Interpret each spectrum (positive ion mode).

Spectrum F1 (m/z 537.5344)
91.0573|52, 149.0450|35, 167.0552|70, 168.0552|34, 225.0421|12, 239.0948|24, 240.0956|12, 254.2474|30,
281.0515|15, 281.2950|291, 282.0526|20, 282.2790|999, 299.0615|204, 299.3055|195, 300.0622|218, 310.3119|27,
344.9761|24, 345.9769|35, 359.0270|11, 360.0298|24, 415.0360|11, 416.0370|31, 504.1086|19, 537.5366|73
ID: Unassigned. RT 749 s.

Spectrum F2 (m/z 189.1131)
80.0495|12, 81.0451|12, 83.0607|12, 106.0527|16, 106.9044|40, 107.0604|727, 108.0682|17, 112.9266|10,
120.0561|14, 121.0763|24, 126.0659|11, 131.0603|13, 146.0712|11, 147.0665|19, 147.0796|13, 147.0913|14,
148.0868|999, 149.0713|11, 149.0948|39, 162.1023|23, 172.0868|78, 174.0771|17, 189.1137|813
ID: Composition C10H13N4+; not identified further. RT 770 s.
Peak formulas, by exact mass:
- 189.1137: precursor
- 172.0868: C10H10N3+ (loss of NH3)
- 148.0868: C8H10N3+ (loss of C2H3N)
- 107.0604: C6H7N2+ (loss of C4H6N2)

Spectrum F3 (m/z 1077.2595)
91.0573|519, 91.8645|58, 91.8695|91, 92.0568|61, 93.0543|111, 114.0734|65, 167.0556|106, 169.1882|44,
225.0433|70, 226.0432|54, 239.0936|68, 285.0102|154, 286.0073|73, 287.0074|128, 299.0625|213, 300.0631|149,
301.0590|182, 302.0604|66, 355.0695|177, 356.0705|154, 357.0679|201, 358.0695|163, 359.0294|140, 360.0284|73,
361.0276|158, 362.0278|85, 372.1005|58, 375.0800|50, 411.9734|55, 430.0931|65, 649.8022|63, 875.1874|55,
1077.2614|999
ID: No confident match or formula. RT 746 s.

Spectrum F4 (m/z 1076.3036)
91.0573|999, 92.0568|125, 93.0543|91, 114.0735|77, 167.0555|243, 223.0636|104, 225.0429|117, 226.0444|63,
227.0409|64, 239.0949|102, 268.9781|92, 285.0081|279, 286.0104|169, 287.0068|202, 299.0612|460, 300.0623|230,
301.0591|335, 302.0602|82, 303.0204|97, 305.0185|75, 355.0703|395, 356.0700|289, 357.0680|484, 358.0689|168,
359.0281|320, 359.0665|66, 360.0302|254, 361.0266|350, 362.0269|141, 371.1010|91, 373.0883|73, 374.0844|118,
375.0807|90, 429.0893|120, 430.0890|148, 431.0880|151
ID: No annotation. RT 751 s.

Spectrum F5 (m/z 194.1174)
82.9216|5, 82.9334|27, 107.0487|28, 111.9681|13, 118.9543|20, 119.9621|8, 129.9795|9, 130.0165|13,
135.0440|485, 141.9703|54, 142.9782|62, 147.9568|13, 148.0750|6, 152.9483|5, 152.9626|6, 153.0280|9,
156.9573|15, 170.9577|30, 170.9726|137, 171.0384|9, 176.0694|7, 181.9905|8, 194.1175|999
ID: Composition C11H16NO2+; not identified further. RT 860 s.
Possible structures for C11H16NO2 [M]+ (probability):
- (4-carboxyphenyl)methyl-trimethylazanium, C[N+](C)(C)Cc1ccc(C(=O)O)cc1: 0.29
- other: 0.71
Peak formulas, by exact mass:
- 194.1175: precursor
- 135.0440: C8H7O2+ (loss of C3H9N)
- 107.0487: C7H7O+ (loss of C4H9NO)

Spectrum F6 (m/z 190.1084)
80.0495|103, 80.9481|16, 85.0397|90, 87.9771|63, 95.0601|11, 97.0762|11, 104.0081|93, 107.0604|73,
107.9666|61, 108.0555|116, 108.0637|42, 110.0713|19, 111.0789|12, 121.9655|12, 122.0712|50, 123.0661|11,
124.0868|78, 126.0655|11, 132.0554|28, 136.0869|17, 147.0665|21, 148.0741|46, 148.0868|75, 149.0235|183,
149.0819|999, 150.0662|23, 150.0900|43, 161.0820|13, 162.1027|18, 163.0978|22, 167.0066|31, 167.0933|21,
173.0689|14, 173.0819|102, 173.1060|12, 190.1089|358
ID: Composition C9H12N5+; not identified further. RT 781 s.
Peak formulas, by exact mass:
- 190.1089: precursor
- 173.0819: C9H9N4+ (loss of NH3)
- 149.0819: C7H9N4+ (loss of C2H3N)
- 148.0868: C8H10N3+ (loss of CH2N2)
- 124.0868: C6H10N3+ (loss of C3H2N2)
- 122.0712: C6H8N3+ (loss of C3H4N2)
- 108.0555: C5H6N3+ (loss of C4H6N2)
- 107.0604: C6H7N2+ (loss of C3H5N3)
- 80.0495: C5H6N+

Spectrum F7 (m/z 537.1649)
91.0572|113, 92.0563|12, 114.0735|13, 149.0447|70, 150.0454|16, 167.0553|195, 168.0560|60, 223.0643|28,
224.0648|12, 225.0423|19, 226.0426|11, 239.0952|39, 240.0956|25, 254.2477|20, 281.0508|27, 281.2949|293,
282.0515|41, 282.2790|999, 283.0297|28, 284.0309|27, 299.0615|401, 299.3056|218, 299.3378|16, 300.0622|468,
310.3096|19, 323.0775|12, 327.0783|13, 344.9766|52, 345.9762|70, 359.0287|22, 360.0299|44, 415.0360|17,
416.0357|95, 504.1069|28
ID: Unassigned. RT 749 s.

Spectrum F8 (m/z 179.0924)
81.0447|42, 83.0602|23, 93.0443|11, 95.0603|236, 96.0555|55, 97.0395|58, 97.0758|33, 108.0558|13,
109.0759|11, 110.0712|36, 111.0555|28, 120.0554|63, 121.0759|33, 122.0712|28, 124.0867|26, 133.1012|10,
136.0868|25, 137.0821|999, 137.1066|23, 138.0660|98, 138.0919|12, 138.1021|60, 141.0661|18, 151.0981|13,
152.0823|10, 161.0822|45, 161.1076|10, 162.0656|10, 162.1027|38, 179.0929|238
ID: Composition C8H11N4O+; not identified further. RT 770 s.
Peak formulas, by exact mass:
- 179.0929: precursor
- 161.0822: C8H9N4+ (loss of H2O)
- 138.0660: C6H8N3O+ (loss of C2H3N)
- 137.0821: C6H9N4+ (loss of C2H2O)
- 120.0554: C6H6N3+ (loss of C2H5NO)
- 97.0395: C4H5N2O+ (loss of C4H6N2)
- 96.0555: C4H6N3+ (loss of C4H5NO)
- 95.0603: C5H7N2+ (loss of C3H4N2O)
- 81.0447: C4H5N2+ (loss of C4H6N2O)

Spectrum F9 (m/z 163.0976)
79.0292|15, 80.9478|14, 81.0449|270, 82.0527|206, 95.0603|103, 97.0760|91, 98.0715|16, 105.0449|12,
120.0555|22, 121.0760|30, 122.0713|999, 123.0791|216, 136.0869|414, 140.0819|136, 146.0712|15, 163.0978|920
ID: Composition C8H11N4+; not identified further. RT 730 s.
Peak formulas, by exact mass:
- 163.0978: precursor
- 136.0869: C7H10N3+ (loss of HCN)
- 123.0791: C6H9N3+•
- 122.0713: C6H8N3+ (loss of C2H3N)
- 97.0760: C5H9N2+ (loss of C3H2N2)
- 95.0603: C5H7N2+ (loss of C3H4N2)
- 81.0449: C4H5N2+ (loss of C4H6N2)

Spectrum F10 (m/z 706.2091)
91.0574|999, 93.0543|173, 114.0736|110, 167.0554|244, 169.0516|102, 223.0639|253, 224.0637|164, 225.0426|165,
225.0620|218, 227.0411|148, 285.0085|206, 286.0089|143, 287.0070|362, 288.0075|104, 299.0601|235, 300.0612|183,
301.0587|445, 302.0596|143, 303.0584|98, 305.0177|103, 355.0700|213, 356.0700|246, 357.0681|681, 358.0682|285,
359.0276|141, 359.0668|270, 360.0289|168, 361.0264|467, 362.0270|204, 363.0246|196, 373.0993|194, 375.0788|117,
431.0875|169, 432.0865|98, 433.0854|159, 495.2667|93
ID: Unassigned. RT 721 s.

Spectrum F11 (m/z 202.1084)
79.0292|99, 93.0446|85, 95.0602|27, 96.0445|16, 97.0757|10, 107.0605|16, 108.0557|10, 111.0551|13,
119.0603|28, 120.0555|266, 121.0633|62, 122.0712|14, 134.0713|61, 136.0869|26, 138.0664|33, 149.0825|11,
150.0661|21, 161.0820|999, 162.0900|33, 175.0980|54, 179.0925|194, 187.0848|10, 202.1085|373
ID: Composition C10H12N5+; not identified further. RT 775 s.
Peak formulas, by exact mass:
- 202.1085: precursor
- 175.0980: C9H11N4+ (loss of HCN)
- 161.0820: C8H9N4+ (loss of C2H3N)
- 134.0713: C7H8N3+ (loss of C3H4N2)
- 120.0555: C6H6N3+ (loss of C4H6N2)
- 93.0446: C5H5N2+
- 79.0292: C4H3N2+

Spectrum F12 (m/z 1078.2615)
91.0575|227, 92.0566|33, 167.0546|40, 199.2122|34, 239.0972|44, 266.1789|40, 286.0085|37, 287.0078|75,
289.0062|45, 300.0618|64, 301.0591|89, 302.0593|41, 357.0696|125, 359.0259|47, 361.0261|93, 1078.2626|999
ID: Unassigned. RT 765 s.

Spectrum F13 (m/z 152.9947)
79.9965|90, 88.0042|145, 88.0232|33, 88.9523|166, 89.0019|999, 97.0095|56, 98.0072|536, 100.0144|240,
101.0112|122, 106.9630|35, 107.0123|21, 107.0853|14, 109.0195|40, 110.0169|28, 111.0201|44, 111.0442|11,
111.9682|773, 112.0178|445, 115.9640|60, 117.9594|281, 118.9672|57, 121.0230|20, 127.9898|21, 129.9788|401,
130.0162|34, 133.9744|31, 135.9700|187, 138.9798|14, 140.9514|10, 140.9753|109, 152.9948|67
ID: No annotation. RT 791 s.

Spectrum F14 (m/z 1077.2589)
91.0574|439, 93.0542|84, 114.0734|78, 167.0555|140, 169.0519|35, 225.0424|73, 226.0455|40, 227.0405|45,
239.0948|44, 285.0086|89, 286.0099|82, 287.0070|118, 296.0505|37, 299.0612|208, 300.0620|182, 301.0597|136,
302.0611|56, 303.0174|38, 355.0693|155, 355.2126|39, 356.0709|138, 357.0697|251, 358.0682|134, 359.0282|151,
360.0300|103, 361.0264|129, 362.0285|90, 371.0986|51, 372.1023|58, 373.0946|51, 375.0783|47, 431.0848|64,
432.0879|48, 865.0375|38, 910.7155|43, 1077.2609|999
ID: Unknown. RT 763 s.

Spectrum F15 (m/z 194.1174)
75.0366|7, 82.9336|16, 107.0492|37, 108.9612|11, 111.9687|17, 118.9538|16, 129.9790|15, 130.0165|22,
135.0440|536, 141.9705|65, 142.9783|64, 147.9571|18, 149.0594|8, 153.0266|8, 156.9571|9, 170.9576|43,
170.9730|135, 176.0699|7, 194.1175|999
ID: Composition C11H16NO2+; not identified further. RT 882 s.
Possible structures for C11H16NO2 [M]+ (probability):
- (4-carboxyphenyl)methyl-trimethylazanium, C[N+](C)(C)Cc1ccc(C(=O)O)cc1: 0.29
- other: 0.71
Peak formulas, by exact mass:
- 194.1175: precursor
- 135.0440: C8H7O2+ (loss of C3H9N)
- 107.0492: C7H7O+ (loss of C4H9NO)

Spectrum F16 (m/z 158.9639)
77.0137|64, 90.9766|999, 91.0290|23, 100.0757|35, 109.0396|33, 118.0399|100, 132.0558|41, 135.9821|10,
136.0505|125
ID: No confident match or formula. RT 781 s.

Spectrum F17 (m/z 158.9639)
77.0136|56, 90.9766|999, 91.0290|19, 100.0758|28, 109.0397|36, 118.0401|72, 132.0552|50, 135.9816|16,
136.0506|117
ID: No confident match or formula. RT 744 s.

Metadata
Source given for the study: environmental samples
Acquired on: Q Exactive
Method: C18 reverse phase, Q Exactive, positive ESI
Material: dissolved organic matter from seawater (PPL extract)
Extract: solid phase extraction (PPL), methanol
Title: Lab ETNP 2017 and 2018
Keywords: DOM, marine metabolomes
